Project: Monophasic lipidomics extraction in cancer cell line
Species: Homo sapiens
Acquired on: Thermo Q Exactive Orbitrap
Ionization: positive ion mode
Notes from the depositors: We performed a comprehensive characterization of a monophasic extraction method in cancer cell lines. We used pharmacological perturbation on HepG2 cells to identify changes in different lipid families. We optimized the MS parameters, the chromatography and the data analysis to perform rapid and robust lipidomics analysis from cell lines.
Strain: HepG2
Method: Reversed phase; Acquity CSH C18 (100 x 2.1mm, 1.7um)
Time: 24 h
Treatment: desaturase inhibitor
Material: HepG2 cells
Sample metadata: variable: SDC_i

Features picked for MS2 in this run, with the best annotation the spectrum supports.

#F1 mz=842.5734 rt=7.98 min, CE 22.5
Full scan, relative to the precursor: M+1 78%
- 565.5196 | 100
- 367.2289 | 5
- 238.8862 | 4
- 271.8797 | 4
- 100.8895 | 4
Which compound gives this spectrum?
Fragments are those of a phosphatidylinositol. Mass fits PI 33:0, C42H81O13P, as [M+NH4]+. Sum composition; the individual chains are not resolved.
Assigned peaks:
- 565.5196 = C36H69O4+

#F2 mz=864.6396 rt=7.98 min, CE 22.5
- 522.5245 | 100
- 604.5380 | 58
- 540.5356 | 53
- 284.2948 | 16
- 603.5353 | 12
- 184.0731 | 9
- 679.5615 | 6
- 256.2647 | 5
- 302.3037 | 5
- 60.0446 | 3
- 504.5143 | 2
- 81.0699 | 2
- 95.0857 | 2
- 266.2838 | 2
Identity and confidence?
C46H90NO13+; most likely C46H89NO13 as [M+H]+. No structure assigned. Class: Sphingolipids. Estimated probability 0.98.
Assigned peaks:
- 256.2647 = C16H34NO+
- 284.2948 = C18H38NO+
- 302.3037 = C18H40NO2+
- 522.5245 = C34H68NO2+
- 540.5356 = C34H70NO3+

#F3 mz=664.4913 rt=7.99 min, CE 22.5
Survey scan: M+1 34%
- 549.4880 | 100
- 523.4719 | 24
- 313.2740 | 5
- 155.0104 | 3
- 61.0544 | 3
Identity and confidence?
[M+H]+ of PE 30:0, C35H70NO8P. Estimated probability 0.94.
Assigned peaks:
- 313.2740 = C19H37O3+
- 523.4719 = C33H63O4+

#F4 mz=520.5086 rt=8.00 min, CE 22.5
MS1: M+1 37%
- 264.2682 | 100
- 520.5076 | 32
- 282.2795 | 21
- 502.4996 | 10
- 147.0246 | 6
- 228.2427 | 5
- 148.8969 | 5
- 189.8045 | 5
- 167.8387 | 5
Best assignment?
Ion formula C34H66NO2+; adduct and structure open. Class: Sphingolipids. Estimated probability 1.00.
Assigned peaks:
- 264.2682 = C18H34N+
- 282.2795 = C18H36NO+
- 502.4996 = C34H64NO+ (loss of H2O)
- 520.5076 = C34H66NO2+ (precursor)

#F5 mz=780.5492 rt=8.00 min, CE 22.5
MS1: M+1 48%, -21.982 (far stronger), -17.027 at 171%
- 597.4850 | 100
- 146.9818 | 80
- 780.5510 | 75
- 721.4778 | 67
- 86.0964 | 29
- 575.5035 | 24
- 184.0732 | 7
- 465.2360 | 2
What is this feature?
Ion formula C42H80NNaO8P+; adduct and structure open. Class: Glycerophospholipids. Estimated probability 0.99.
Assigned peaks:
- 86.0964 = C5H12N+
- 146.9818 = C2H5NaO4P+
- 721.4778 = C39H71NaO8P+ (loss of C3H9N)
- 780.5510 = C42H80NNaO8P+ (precursor)
